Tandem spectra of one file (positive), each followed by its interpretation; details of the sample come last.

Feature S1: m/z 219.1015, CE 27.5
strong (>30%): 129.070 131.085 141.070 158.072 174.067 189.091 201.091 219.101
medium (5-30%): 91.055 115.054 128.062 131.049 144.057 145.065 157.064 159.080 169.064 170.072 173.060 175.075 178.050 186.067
Ion formula C13H15O3+; adduct and structure open. (p = 1.00).
Fragment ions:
219.101 C13H15O3+ (precursor)
201.091 C13H13O2+ (loss of H2O)
189.091 C12H13O2+ (loss of CH2O)
186.067 C12H10O2+•
175.075 C11H11O2+ (loss of C2H4O)
174.067 C11H10O2+•
173.060 C11H9O2+ (loss of C2H6O)
170.072 C12H10O+•
159.080 C11H11O+ (loss of C2H4O2)
158.072 C11H10O+•
157.064 C11H9O+ (loss of C2H6O2)
145.065 C10H9O+ (loss of C3H6O2)
141.070 C11H9+ (loss of C2H6O3)
131.085 C10H11+ (loss of C3H4O3)
131.049 C9H7O+ (loss of C4H8O2)
129.070 C10H9+ (loss of C3H6O3)
128.062 C10H8+•
115.054 C9H7+ (loss of C4H8O3)
91.055 C7H7+ (loss of C6H8O3)

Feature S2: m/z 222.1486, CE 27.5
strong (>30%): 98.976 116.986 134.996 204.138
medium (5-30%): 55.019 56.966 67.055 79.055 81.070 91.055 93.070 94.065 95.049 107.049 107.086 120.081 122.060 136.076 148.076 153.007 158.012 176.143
Ion formula C13H20NO2+; adduct and structure open. (p = 0.97).
Fragment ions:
204.138 C13H18NO+ (loss of H2O)
176.143 C12H18N+ (loss of CH2O2)
148.076 C9H10NO+ (loss of C4H10O)
136.076 C8H10NO+ (loss of C5H10O)
122.060 C7H8NO+ (loss of C6H12O)
120.081 C8H10N+ (loss of C5H10O2)
107.086 C8H11+ (loss of C5H9NO2)
107.049 C7H7O+ (loss of C6H13NO)
95.049 C6H7O+ (loss of C7H13NO)
94.065 C6H8N+ (loss of C7H12O2)
93.070 C7H9+ (loss of C6H11NO2)
91.055 C7H7+ (loss of C6H13NO2)
81.070 C6H9+ (loss of C7H11NO2)
79.055 C6H7+ (loss of C7H13NO2)
67.055 C5H7+ (loss of C8H13NO2)
55.019 C3H3O+ (loss of C10H17NO)

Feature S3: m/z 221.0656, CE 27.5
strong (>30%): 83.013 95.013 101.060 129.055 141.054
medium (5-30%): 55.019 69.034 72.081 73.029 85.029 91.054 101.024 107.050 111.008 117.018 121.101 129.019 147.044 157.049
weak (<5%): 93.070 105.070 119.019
Likely formula C8H12O7 ([M+H]+, ion C8H13O7+). (p = 0.92).
Fragment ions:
157.049 C7H9O4+ (loss of CH2O2 + H2O)
141.054 C7H9O3+ (loss of CH4O4)
129.055 C6H9O3+ (loss of C2H4O4)
129.019 C5H5O4+ (loss of C3H8O3)
117.018 C4H5O4+ (loss of C4H8O3)
111.008 C5H3O3+ (loss of C3H10O4)
107.050 C7H7O+ (loss of CH6O6)
101.060 C5H9O2+ (loss of C3H4O5)
101.024 C4H5O3+ (loss of C4H8O4)
95.013 C5H3O2+ (loss of C3H10O5)
91.054 C7H7+ (loss of CH6O7)
85.029 C4H5O2+ (loss of C4H8O5)
83.013 C4H3O2+ (loss of C4H10O5)
73.029 C3H5O2+ (loss of C5H8O5)
69.034 C4H5O+ (loss of C4H8O6)
55.019 C3H3O+ (loss of C5H10O6)

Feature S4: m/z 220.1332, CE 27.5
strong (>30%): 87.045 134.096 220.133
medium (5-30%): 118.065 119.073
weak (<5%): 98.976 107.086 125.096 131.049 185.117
Ion formula C13H18NO2+; adduct and structure open. (p = 0.97).
Fragment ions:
220.133 C13H18NO2+ (precursor)
134.096 C9H12N+ (loss of C4H6O2)
131.049 C9H7O+ (loss of C4H11NO)
125.096 C8H13O+ (loss of C5H5NO)
118.065 C8H8N+ (loss of C5H10O2)
107.086 C8H11+ (loss of C5H7NO2)
87.045 C4H7O2+ (loss of C9H11N)

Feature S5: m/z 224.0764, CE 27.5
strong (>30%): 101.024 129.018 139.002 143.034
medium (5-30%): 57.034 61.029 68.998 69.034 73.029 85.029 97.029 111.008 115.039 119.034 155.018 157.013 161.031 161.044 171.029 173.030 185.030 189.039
Likely formula C7H10O7 ([M+NH4]+, ion C7H14NO7+). (p = 0.93).
Fragment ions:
189.039 C7H9O6+ (loss of H2O + NH3)
171.029 C7H7O5+ (loss of 2 H2O + NH3)
161.044 C6H9O5+ (loss of CH5NO2)
157.013 C6H5O5+ (loss of CH9NO2)
155.018 C3H7O7+ (loss of C4H7N)
143.034 C6H7O4+ (loss of CH7NO3)
129.018 C5H5O4+ (loss of C2H9NO3)
119.034 C4H7O4+ (loss of C3H7NO3)
115.039 C5H7O3+ (loss of C2H7NO4)
111.008 C5H3O3+ (loss of C2H11NO4)
101.024 C4H5O3+ (loss of C3H9NO4)
97.029 C5H5O2+ (loss of C2H9NO5)
85.029 C4H5O2+ (loss of C3H9NO5)
73.029 C3H5O2+ (loss of C4H9NO5)
69.034 C4H5O+ (loss of C3H9NO6)
68.998 C3HO2+ (loss of C4H13NO5)
61.029 C2H5O2+ (loss of C5H9NO5)
57.034 C3H5O+ (loss of C4H9NO6)

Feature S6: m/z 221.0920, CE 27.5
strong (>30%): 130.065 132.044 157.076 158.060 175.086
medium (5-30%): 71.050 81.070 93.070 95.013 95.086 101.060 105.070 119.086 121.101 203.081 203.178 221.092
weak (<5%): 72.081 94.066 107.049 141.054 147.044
Likely formula C11H12N2O3 ([M+H]+, ion C11H13N2O3+). (p = 0.94).
Fragment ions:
221.092 C11H13N2O3+ (precursor)
203.081 C11H11N2O2+ (loss of H2O)
175.086 C10H11N2O+ (loss of CH2O2)
158.060 C10H8NO+ (loss of CH5NO2)
157.076 C10H9N2+ (loss of CH2O2 + H2O)
147.044 C9H7O2+ (loss of C2H6N2O)
141.054 C7H9O3+ (loss of C4H4N2)
132.044 C8H6NO+ (loss of C3H7NO2)
130.065 C9H8N+ (loss of C2H5NO3)
121.101 C9H13+ (loss of C2N2O3)
119.086 C9H11+ (loss of C2H2N2O3)
107.049 C7H7O+ (loss of C4H6N2O2)
105.070 C8H9+ (loss of C3H4N2O3)
101.060 C5H9O2+ (loss of C6H4N2O)
95.086 C7H11+ (loss of C4H2N2O3)
95.013 C5H3O2+ (loss of C6H10N2O)
94.066 C6H8N+ (loss of C5H5NO3)
93.070 C7H9+ (loss of C4H4N2O3)
81.070 C6H9+ (loss of C5H4N2O3)
71.050 C4H7O+ (loss of C7H6N2O2)
Candidates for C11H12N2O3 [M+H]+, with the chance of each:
Oxindolylalanine, NC(CC1C(=O)Nc2ccccc21)C(=O)O, p=0.47
O=C(O)C1CC2c3ccccc3NOC2N1, p=0.07
O=C(O)C1CC2(O)c3ccccc3NC2N1, p=0.04
O=C(O)C1NC2Nc3ccccc3C2C1O, p=0.04
not listed, p=0.38

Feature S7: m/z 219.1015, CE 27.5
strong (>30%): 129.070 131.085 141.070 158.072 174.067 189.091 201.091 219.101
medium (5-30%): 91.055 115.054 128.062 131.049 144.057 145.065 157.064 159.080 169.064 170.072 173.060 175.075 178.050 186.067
Ion formula C13H15O3+; adduct and structure open. (p = 1.00).
Fragment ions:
219.101 C13H15O3+ (precursor)
201.091 C13H13O2+ (loss of H2O)
189.091 C12H13O2+ (loss of CH2O)
186.067 C12H10O2+•
175.075 C11H11O2+ (loss of C2H4O)
174.067 C11H10O2+•
173.060 C11H9O2+ (loss of C2H6O)
170.072 C12H10O+•
159.080 C11H11O+ (loss of C2H4O2)
158.072 C11H10O+•
157.064 C11H9O+ (loss of C2H6O2)
145.065 C10H9O+ (loss of C3H6O2)
141.070 C11H9+ (loss of C2H6O3)
131.085 C10H11+ (loss of C3H4O3)
131.049 C9H7O+ (loss of C4H8O2)
129.070 C10H9+ (loss of C3H6O3)
128.062 C10H8+•
115.054 C9H7+ (loss of C4H8O3)
91.055 C7H7+ (loss of C6H8O3)

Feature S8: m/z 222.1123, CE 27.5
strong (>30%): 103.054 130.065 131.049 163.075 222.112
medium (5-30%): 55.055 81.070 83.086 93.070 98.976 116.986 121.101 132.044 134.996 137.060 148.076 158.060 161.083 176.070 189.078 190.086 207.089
Likely formula C12H15NO3 ([M+H]+, ion C12H16NO3+). (p = 0.82).
Fragment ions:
222.112 C12H16NO3+ (precursor)
207.089 C11H13NO3+•
190.086 C11H12NO2+ (loss of CH4O)
189.078 C11H11NO2+•
176.070 C10H10NO2+ (loss of C2H6O)
163.075 C10H11O2+ (loss of C2H5NO)
161.083 C10H11NO+•
158.060 C10H8NO+ (loss of C2H8O2)
148.076 C9H10NO+ (loss of C3H6O2)
137.060 C8H9O2+ (loss of C4H7NO)
132.044 C8H6NO+ (loss of C4H10O2)
131.049 C9H7O+ (loss of C3H9NO2)
130.065 C9H8N+ (loss of C3H8O3)
121.101 C9H13+ (loss of C3H3NO3)
103.054 C8H7+ (loss of C4H9NO3)
93.070 C7H9+ (loss of C5H7NO3)
83.086 C6H11+ (loss of C6H5NO3)
81.070 C6H9+ (loss of C6H7NO3)
55.055 C4H7+ (loss of C8H9NO3)
Candidates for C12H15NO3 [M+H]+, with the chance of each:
N-[3-(4-hydroxy-3-methoxyphenyl)prop-2-enyl]acetamide, COc1cc(C=CCNC(C)=O)ccc1O, p=0.48
N-[3-(3-hydroxy-4-methoxyphenyl)prop-2-enyl]acetamide, COc1ccc(C=CCNC(C)=O)cc1O, p=0.04
not listed, p=0.48

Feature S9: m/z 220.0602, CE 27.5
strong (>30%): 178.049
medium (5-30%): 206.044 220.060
Likely formula C11H9NO4 ([M+H]+, ion C11H10NO4+). (p = 0.98).
Fragment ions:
220.060 C11H10NO4+ (precursor)
206.044 C10H8NO4+ (loss of CH2)
178.049 C9H8NO3+ (loss of C2H2O)

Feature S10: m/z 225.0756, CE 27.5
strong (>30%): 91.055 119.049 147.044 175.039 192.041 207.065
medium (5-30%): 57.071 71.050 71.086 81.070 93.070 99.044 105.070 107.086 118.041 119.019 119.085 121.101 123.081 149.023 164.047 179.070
Tentative: Sinapic acid (C11H12O5, [M+H]+), COc1cc(C=CC(=O)O)cc(OC)c1O, or a close isomer. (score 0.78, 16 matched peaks).
Fragment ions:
207.065 C11H11O4+ (loss of H2O)
192.041 C10H8O4+•
179.070 C10H11O3+ (loss of CH2O2)
175.039 C10H7O3+ (loss of CH6O2)
149.023 C8H5O3+ (loss of C3H8O2)
147.044 C9H7O2+ (loss of C2H6O3)
119.049 C8H7O+ (loss of C3H6O4)
118.041 C8H6O+•
91.055 C7H7+ (loss of C4H6O5)

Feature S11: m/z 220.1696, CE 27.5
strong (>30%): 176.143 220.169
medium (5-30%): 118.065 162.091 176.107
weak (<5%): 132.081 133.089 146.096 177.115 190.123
Likely formula C14H21NO ([M+H]+, ion C14H22NO+). (p = 0.98).
Fragment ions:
220.169 C14H22NO+ (precursor)
190.123 C12H16NO+ (loss of C2H6)
176.143 C12H18N+ (loss of C2H4O)
176.107 C11H14NO+ (loss of C3H8)
162.091 C10H12NO+ (loss of C4H10)
146.096 C10H12N+ (loss of C4H10O)
132.081 C9H10N+ (loss of C5H12O)
118.065 C8H8N+ (loss of C6H14O)
Candidates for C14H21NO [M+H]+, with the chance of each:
4-(4-butylphenyl)morpholine, CCCCc1ccc(N2CCOCC2)cc1, p=0.14
4-[4-(2-methylpropyl)phenyl]morpholine, CC(C)Cc1ccc(N2CCOCC2)cc1, p=0.05
4-[3-(2-methylpropyl)phenyl]morpholine, CC(C)Cc1cccc(N2CCOCC2)c1, p=0.04
not listed, p=0.77

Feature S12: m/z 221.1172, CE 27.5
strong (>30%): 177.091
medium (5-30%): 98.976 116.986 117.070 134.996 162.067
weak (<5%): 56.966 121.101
Ion formula C13H17O3+; adduct and structure open. (p = 1.00).
Fragment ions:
177.091 C11H13O2+ (loss of C2H4O)
121.101 C9H13+ (loss of C4H4O3)
117.070 C9H9+ (loss of C4H8O3)
Candidates, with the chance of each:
COc1cc(CCC=O)cc2c1OC(C)C2 as [M+H]+, p=0.17
2-methoxy-6-(oxiran-2-ylmethyl)-4-prop-2-enylphenol, C=CCc1cc(CC2CO2)c(O)c(OC)c1 as [M+H]+, p=0.06
3-(2-hydroxy-3-methoxy-5-prop-2-enylphenyl)propane-1,2-diol, C=CCc1cc(CC(O)CO)c(O)c(OC)c1 as [M+H-H2O]+, p=0.05
not listed, p=0.72

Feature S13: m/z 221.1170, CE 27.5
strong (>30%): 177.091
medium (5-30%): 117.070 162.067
Ion formula C13H17O3+; adduct and structure open. (p = 1.00).
Fragment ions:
177.091 C11H13O2+ (loss of C2H4O)
117.070 C9H9+ (loss of C4H8O3)

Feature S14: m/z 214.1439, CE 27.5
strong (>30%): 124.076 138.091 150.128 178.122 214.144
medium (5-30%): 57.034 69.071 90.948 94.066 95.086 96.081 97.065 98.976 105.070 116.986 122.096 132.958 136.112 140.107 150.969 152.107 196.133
Ion formula C11H20NO3+; adduct and structure open. (p = 0.99).
Fragment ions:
214.144 C11H20NO3+ (precursor)
196.133 C11H18NO2+ (loss of H2O)
178.122 C11H16NO+ (loss of 2 H2O)
152.107 C9H14NO+ (loss of C2H6O2)
150.128 C10H16N+ (loss of CH2O2 + H2O)
140.107 C8H14NO+ (loss of C3H6O2)
138.091 C8H12NO+ (loss of C3H8O2)
136.112 C9H14N+ (loss of C2H6O3)
124.076 C7H10NO+ (loss of C4H10O2)
122.096 C8H12N+ (loss of C3H8O3)
105.070 C8H9+ (loss of C3H11NO3)
97.065 C6H9O+ (loss of C5H11NO2)
96.081 C6H10N+ (loss of C5H10O3)
95.086 C7H11+ (loss of C4H9NO3)
94.066 C6H8N+ (loss of C5H12O3)
69.071 C5H9+ (loss of C6H11NO3)
57.034 C3H5O+ (loss of C8H15NO2)

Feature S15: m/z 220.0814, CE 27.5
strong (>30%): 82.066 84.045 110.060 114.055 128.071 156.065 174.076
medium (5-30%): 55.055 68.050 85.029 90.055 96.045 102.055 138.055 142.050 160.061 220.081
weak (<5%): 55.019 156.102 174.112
[M+H]+ of C8H13NO6; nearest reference CC(NC(CCC(=O)O)C(=O)O)C(=O)O, or a close isomer. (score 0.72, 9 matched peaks).
Fragment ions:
220.081 C8H14NO6+ (precursor)
174.076 C7H12NO4+ (loss of CH2O2)
156.065 C7H10NO3+ (loss of CH2O2 + H2O)
142.050 C6H8NO3+ (loss of C2H6O3)
128.071 C6H10NO2+ (loss of C2H4O4)
114.055 C5H8NO2+ (loss of C3H6O4)
110.060 C6H8NO+ (loss of C2H6O5)
102.055 C4H8NO2+ (loss of C4H6O4)
90.055 C3H8NO2+ (loss of C5H6O4)
85.029 C4H5O2+ (loss of C4H9NO4)
84.045 C4H6NO+ (loss of C4H8O5)
82.066 C5H8N+ (loss of C3H6O6)

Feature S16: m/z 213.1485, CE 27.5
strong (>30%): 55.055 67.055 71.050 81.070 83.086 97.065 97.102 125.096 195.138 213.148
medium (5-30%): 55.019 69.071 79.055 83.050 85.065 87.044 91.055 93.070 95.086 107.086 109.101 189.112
Ion formula C12H21O3+; adduct and structure open. (p = 1.00).
Fragment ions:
213.148 C12H21O3+ (precursor)
195.138 C12H19O2+ (loss of H2O)
125.096 C8H13O+ (loss of C4H8O2)
109.101 C8H13+ (loss of C4H8O3)
107.086 C8H11+ (loss of C4H10O3)
97.102 C7H13+ (loss of C5H8O3)
97.065 C6H9O+ (loss of C6H12O2)
95.086 C7H11+ (loss of C5H10O3)
93.070 C7H9+ (loss of C5H12O3)
91.055 C7H7+ (loss of C5H14O3)
87.044 C4H7O2+ (loss of C8H14O)
85.065 C5H9O+ (loss of C7H12O2)
83.086 C6H11+ (loss of C6H10O3)
83.050 C5H7O+ (loss of C7H14O2)
81.070 C6H9+ (loss of C6H12O3)
79.055 C6H7+ (loss of C6H14O3)
71.050 C4H7O+ (loss of C8H14O2)
69.071 C5H9+ (loss of C7H12O3)
67.055 C5H7+ (loss of C7H14O3)
55.055 C4H7+ (loss of C8H14O3)
55.019 C3H3O+ (loss of C9H18O2)

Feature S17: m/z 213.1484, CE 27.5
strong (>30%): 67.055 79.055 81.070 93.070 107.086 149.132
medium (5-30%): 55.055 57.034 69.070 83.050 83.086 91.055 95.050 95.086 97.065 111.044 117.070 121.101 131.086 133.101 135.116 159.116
Ion formula C12H21O3+; adduct and structure open. (p = 1.00).
Fragment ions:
159.116 C12H15+ (loss of 3 H2O)
149.132 C11H17+ (loss of CH2O2 + H2O)
135.116 C10H15+ (loss of C2H6O3)
133.101 C10H13+ (loss of C2H8O3)
131.086 C10H11+ (loss of C2H10O3)
121.101 C9H13+ (loss of C3H8O3)
117.070 C9H9+ (loss of C3H12O3)
111.044 C6H7O2+ (loss of C6H14O)
107.086 C8H11+ (loss of C4H10O3)
97.065 C6H9O+ (loss of C6H12O2)
95.086 C7H11+ (loss of C5H10O3)
95.050 C6H7O+ (loss of C6H14O2)
93.070 C7H9+ (loss of C5H12O3)
91.055 C7H7+ (loss of C5H14O3)
83.086 C6H11+ (loss of C6H10O3)
83.050 C5H7O+ (loss of C7H14O2)
81.070 C6H9+ (loss of C6H12O3)
79.055 C6H7+ (loss of C6H14O3)
69.070 C5H9+ (loss of C7H12O3)
67.055 C5H7+ (loss of C7H14O3)
57.034 C3H5O+ (loss of C9H16O2)
55.055 C4H7+ (loss of C8H14O3)

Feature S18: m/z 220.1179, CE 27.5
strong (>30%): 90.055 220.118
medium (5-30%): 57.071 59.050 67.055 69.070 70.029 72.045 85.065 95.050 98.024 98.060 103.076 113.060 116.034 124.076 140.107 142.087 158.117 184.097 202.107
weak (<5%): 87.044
Level 2: pantothenic acid | C9H17NO5 | [M+H]+ | CC(C)(CO)C(O)C(=O)NCCC(=O)O.
Fragment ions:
220.118 C9H18NO5+ (precursor)
202.107 C9H16NO4+ (loss of H2O)
184.097 C9H14NO3+ (loss of 2 H2O)
142.087 C7H12NO2+ (loss of C2H6O3)
124.076 C7H10NO+ (loss of C2H8O4)
116.034 C4H6NO3+ from *C(=O)NCCC(=O)O
113.060 C6H9O2+ (loss of C3H9NO3)
103.076 C5H11O2+ from *C(O)C(C)(C)CO
98.024 C4H4NO2+ (loss of C5H14O3)
95.050 C6H7O+ (loss of C3H11NO4)
90.055 C3H8NO2+ (loss of C6H10O3)
85.065 C5H9O+ (loss of C4H9NO4)
72.045 C3H6NO+ (loss of C6H12O4)
70.029 C3H4NO+ (loss of C6H14O4)
69.070 C5H9+ (loss of C4H9NO5)
67.055 C5H7+ (loss of C4H11NO5)
59.050 C3H7O+ (loss of C6H11NO4)
57.071 C4H9+ (loss of C5H9NO5)

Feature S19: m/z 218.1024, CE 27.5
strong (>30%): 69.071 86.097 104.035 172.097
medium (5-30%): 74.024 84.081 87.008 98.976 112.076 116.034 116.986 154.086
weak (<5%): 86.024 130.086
Likely formula C9H15NO5 ([M+H]+, ion C9H16NO5+). (p = 0.99).
Fragment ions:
172.097 C8H14NO3+ (loss of CH2O2)
154.086 C8H12NO2+ (loss of CH2O2 + H2O)
130.086 C6H12NO2+ (loss of C3H4O3)
116.034 C4H6NO3+ (loss of C5H10O2)
112.076 C6H10NO+ (loss of C3H6O4)
104.035 C3H6NO3+ (loss of C6H10O2)
87.008 C3H3O3+ (loss of C6H13NO2)
86.097 C5H12N+ (loss of C4H4O5)
86.024 C3H4NO2+ (loss of C6H12O3)
84.081 C5H10N+ (loss of C4H6O5)
74.024 C2H4NO2+ (loss of C7H12O3)
69.071 C5H9+ (loss of C4H7NO5)
Candidates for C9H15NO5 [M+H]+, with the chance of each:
2-[(2-carboxyacetyl)amino]-3-methylpentanoic acid, CCC(C)C(NC(=O)CC(=O)O)C(=O)O (in silico), p=0.19
not listed, p=0.81

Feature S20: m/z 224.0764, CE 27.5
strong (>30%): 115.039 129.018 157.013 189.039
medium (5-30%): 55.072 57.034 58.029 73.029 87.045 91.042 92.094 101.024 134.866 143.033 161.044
Likely formula C7H10O7 ([M+NH4]+, ion C7H14NO7+). (p = 0.98).
Fragment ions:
189.039 C7H9O6+ (loss of H2O + NH3)
161.044 C6H9O5+ (loss of CH5NO2)
157.013 C6H5O5+ (loss of CH9NO2)
143.033 C6H7O4+ (loss of CH7NO3)
129.018 C5H5O4+ (loss of C2H9NO3)
115.039 C5H7O3+ (loss of C2H7NO4)
101.024 C4H5O3+ (loss of C3H9NO4)
87.045 C4H7O2+ (loss of C3H7NO5)
73.029 C3H5O2+ (loss of C4H9NO5)
57.034 C3H5O+ (loss of C4H9NO6)

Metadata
Species named by the depositors: Cycas revoluta
Acquired on: Q Exactive
Project: Reference metabolome of Cycas revoluta, several tissues, redundant spectra removed
